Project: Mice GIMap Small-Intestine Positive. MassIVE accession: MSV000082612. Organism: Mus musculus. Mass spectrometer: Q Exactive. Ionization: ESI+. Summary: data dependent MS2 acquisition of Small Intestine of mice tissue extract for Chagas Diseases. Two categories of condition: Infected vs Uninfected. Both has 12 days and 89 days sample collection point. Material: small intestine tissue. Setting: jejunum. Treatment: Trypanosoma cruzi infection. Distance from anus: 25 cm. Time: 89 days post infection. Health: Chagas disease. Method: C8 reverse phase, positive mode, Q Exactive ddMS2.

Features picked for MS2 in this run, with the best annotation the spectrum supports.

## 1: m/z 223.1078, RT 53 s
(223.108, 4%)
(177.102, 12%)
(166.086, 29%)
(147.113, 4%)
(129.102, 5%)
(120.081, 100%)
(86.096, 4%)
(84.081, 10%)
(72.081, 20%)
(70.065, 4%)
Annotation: Tentative: Glycyl-L-phenylalanine (C11H14N2O3, [M+H]+), NCC(=O)NC(Cc1ccccc1)C(=O)O, or a close isomer.

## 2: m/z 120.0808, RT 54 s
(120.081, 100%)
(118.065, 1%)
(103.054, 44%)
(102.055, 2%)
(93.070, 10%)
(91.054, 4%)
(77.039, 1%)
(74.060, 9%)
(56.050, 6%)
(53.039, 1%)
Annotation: The ion is C8H10N+. Possibly formed in the source.

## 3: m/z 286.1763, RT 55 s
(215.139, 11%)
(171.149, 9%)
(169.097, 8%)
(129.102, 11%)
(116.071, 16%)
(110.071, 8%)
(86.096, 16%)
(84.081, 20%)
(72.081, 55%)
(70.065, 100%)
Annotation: Ion C13H24N3O4+, likely [M+H]+ of C13H23N3O4; structure open. Class: Carboxylic acids and derivatives.
Ranked candidates for C13H23N3O4 [M+H]+: Ala-Val-Pro, CC(N)C(=O)NC(C(=O)N1CCCC1C(=O)O)C(C)C, p=0.30; not listed, p=0.70

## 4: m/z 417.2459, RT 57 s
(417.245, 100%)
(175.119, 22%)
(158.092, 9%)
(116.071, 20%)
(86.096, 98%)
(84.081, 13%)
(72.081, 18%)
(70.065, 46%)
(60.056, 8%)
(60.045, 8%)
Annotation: Ion C17H33N6O6+, likely [M+H]+ of C17H32N6O6; structure open. Class: Polypeptides.

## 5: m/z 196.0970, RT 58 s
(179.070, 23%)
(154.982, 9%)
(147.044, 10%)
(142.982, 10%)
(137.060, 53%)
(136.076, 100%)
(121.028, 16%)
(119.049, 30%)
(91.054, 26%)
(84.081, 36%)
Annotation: Formula C10H13NO3, ion [M+H]+. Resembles Tyrosine methyl ester (COC(=O)C(N)Cc1ccc(O)cc1) but not peak for peak; possibly an isomer.

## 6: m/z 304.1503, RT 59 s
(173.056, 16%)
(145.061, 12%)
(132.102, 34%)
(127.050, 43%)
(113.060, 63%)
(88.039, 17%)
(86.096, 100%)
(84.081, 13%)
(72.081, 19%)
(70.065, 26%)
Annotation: Ion C12H22N3O6+, likely [M+H]+ of C12H21N3O6; structure open.
Ranked candidates for C12H21N3O6 [M+H]+: Gly-Asp-Leu, CC(C)CC(NC(=O)C(CC(=O)O)NC(=O)CN)C(=O)O, p=0.11; Gly-Asp-Ile, CCC(C)C(NC(=O)C(CC(=O)O)NC(=O)CN)C(=O)O, p=0.11; not listed, p=0.78

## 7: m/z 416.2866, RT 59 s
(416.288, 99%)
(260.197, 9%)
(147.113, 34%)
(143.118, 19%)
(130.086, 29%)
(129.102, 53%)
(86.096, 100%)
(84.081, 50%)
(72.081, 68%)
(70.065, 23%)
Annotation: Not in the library, but it fragments like leucylvalyllysine (CC(C)CC(N)C(=O)NC(C(=O)NC(CCCCN)C(=O)O)C(C)C) offset by +57.0215 = +C2H3NO. So [M+H]+ of C19H37N5O5. The link is tentative.

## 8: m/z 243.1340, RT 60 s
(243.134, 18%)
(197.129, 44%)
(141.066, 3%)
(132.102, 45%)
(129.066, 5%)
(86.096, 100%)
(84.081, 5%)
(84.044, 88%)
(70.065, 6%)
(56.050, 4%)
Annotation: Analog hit: Pyroglutamylvaline | CC(C)C(NC(=O)C1CCC(=O)N1)C(=O)O | [M+H]+ | delta +14.0157 | +CH2. So [M+H]+ of C11H18N2O4. Suggests one more CH2 (methylated form or homolog). The link is tentative.
